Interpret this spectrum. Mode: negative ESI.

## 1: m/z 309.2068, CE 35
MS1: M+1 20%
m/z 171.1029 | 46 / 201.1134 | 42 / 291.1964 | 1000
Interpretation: Ion C18H29O4-, likely [M-H]- of C18H30O4; structure open. Observed at 75.0 min.
Assigned peaks: 291.1964: C18H27O3- (loss of H2O) | 201.1134: C10H17O4- (loss of C8H12) | 171.1029: C9H15O3- (loss of C9H14O)

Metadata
Listed for the study as a whole: Petroselinum crispum, blank sample
Mass spectrometer: LTQ-FT (Thermo Fisher Scientific)
Sample metadata: treatment: cultivation shelf grown; tissue: shoot; organism: Petroselinum crispum; cultivar: Paramount
Study: LC-MS analysis of parsley
Accession: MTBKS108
